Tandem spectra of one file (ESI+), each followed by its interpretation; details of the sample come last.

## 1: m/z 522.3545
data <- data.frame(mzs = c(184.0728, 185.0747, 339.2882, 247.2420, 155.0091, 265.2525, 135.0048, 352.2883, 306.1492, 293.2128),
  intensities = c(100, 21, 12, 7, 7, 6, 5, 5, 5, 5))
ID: Ion formula C26H53NO7P+; adduct and structure open. Class: Glycerophospholipids. Retention time: 6.9 min.
Peak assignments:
  247.2420 C18H31+
  265.2525 C18H33O+
  339.2882 C21H39O3+ (C5H14NO4P lost)

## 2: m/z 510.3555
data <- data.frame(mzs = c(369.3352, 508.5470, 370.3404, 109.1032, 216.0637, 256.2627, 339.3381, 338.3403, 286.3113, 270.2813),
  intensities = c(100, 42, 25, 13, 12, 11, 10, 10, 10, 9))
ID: lysophosphatidylethanolamine; LPE 20:0; C25H52NO7P; [M+H]+. Retention time: 8.2 min.
Peak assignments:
  216.0637 C5H15NO6P+
  256.2627 C16H34NO+
  286.3113 C18H40NO+
  369.3352 C23H45O3+ (C2H8NO4P lost)

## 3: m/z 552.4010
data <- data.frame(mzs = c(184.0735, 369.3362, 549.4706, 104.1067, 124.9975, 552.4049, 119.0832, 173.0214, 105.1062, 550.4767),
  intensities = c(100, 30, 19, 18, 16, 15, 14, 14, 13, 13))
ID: lysophosphatidylcholine; LPC 20:0; C28H58NO7P; [M+H]+. Retention time: 8.2 min.
Peak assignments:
  104.1067 C5H14NO+
  173.0214 C3H10O6P+
  369.3362 C23H45O3+ (C5H14NO4P lost)
  552.4049 C28H59NO7P+ (precursor)

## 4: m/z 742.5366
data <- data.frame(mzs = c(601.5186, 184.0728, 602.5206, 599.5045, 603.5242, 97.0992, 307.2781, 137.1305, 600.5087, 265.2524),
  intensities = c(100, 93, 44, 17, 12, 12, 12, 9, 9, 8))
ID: Ion formula C41H77NO8P+; adduct and structure open. Class: Glycerophospholipids. Retention time: 10.1 min.
Peak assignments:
  265.2524 C18H33O+
  599.5045 C39H67O4+ (C2H10NO4P lost)
  601.5186 C39H69O4+ (C2H8NO4P lost)

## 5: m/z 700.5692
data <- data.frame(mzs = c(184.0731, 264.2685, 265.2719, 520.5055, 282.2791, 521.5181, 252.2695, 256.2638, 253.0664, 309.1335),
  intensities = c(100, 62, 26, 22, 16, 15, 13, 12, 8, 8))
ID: Head-group and chain ions give hexosylceramide: HexCer 18:1;O2/16:0, C40H77NO8, [M+H]+. Retention time: 11.2 min.
Peak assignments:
  252.2695 C17H34N+
  256.2638 C16H34NO+
  264.2685 C18H34N+
  282.2791 C18H36NO+
  309.1335 C16H21O6+

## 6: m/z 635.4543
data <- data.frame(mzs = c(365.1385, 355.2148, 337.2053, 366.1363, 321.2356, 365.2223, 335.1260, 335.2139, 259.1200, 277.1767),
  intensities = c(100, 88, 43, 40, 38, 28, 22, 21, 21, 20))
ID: Unassigned. Retention time: 7.2 min.

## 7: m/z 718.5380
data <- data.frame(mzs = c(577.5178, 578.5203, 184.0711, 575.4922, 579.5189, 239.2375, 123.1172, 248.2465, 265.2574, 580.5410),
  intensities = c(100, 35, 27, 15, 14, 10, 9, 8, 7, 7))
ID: Ion formula C39H77NO8P+; adduct and structure open. Retention time: 13.3 min.
Peak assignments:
  123.1172 C9H15+
  239.2375 C16H31O+
  575.4922 C36H65NO4+•
  577.5178 C37H69O4+ (C2H8NO4P lost)

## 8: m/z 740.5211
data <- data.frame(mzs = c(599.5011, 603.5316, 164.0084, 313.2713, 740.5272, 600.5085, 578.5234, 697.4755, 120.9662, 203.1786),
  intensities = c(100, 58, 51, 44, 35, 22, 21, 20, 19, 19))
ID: PE 36:4, C41H74NO8P, [M+H]+; phosphatidylethanolamine by its class-specific fragments. Retention time: 12.8 min.

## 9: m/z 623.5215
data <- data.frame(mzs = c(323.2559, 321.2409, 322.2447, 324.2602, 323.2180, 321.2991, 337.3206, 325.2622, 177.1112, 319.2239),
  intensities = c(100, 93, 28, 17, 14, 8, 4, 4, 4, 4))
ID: Ion formula C36H72NaO6+; adduct and structure open. Retention time: 7.7 min.
Peak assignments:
  321.2409 C18H34NaO3+
  323.2559 C18H36NaO3+

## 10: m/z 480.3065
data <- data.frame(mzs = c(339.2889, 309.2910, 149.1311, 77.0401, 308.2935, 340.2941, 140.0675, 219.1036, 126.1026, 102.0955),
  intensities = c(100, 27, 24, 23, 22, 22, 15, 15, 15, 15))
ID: lysophosphatidylethanolamine; LPE 18:1; C23H46NO7P; [M+H]+. Retention time: 6.8 min.
Peak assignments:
  339.2889 C21H39O3+ (C2H8NO4P lost)

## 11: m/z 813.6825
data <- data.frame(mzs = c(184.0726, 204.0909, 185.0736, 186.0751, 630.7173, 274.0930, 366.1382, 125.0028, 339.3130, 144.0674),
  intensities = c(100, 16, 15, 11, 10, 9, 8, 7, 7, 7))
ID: Level 3: SM 42:2;O2 | C47H93N2O6P | [M+H]+. Sum composition; the individual chains are not resolved. Retention time: 13.3 min.

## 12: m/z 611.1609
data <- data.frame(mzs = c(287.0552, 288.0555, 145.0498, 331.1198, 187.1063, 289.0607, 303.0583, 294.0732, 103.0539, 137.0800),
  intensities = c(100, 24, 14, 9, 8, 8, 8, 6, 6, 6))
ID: Ion formula C27H31O16+; adduct and structure open. Class: Flavonoids. Retention time: 3.6 min.
Peak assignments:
  103.0539 C8H7+
  145.0498 C6H9O4+
  287.0552 C15H11O6+
  331.1198 C18H19O6+

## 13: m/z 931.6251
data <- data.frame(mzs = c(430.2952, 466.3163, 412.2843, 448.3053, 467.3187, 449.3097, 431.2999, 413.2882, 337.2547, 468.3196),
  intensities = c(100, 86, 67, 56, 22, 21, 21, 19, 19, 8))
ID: Ion formula C52H87N2O12+; adduct and structure open. Retention time: 5.1 min.
Peak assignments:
  337.2547 C24H33O+
  412.2843 C26H38NO3+
  430.2952 C26H40NO4+
  448.3053 C26H42NO5+
  466.3163 C26H44NO6+

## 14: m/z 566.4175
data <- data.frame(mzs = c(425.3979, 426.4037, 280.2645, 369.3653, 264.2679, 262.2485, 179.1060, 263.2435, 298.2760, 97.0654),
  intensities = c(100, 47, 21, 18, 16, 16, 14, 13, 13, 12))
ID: Level 3: LPE 24:0 | C29H60NO7P | [M+H]+. Retention time: 9.8 min.
Peak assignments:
  97.0654 C6H9O+
  179.1060 C11H15O2+
  264.2679 C18H34N+
  280.2645 C18H34NO+
  298.2760 C18H36NO2+
  425.3979 C27H53O3+ (C2H8NO4P lost)

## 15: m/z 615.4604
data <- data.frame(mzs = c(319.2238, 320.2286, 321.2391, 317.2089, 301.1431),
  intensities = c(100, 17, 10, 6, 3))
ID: Ion formula C36H64NaO6+; adduct and structure open. Retention time: 7.4 min.
Peak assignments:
  317.2089 C18H30NaO3+
  319.2238 C18H32NaO3+
  321.2391 C18H34NaO3+

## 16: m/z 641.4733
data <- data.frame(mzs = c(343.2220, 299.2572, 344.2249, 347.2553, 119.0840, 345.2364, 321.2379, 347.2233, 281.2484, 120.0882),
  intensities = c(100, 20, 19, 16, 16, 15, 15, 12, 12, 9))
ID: Unassigned. Retention time: 7.8 min.

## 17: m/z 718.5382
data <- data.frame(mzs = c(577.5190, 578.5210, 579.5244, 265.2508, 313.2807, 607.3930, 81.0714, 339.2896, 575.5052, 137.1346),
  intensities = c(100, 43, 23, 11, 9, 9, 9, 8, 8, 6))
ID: Fragments are those of a phosphatidylethanolamine. Mass fits PE 34:1, C39H76NO8P, as [M+H]+. Sum composition; the individual chains are not resolved. Retention time: 12.3 min.
Peak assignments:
  339.2896 C21H39O3+
  575.5052 C37H67O4+ (C2H10NO4P lost)
  577.5190 C37H69O4+ (C2H8NO4P lost)

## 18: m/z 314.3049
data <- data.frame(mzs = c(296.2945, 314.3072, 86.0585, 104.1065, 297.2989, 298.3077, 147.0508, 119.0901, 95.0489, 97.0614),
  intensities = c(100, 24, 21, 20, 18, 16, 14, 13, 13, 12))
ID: Ion formula C19H40NO2+; adduct and structure open. Retention time: 6.8 min.
Peak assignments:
  95.0489 C6H7O+
  104.1065 C5H14NO+
  296.2945 C19H38NO+ (H2O lost)
  314.3072 C19H40NO2+ (precursor)

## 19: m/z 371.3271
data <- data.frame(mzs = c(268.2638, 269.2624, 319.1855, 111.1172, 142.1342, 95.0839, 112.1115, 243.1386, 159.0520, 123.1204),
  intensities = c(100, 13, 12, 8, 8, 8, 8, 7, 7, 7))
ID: Ion formula C21H43N2O3+; adduct and structure open. Retention time: 6.1 min.
Peak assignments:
  111.1172 C8H15+
  112.1115 C7H14N+
  268.2638 C17H34NO+ (C4H9NO2 lost)

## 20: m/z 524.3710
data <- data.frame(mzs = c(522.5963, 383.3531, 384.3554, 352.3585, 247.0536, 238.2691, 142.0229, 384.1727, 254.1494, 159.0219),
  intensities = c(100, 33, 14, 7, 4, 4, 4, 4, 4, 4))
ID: lysophosphatidylethanolamine; LPE 21:0; C26H54NO7P; [M+H]+. Retention time: 8.6 min.
Peak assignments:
  352.3585 C23H46NO+ (C3H9O6P lost)
  383.3531 C24H47O3+ (C2H8NO4P lost)

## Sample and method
Species named by the depositors: Homo sapiens
Acquired on: maXis
Food sample: FF5
Material: fermented food
Project: CF Sputum vs. Food
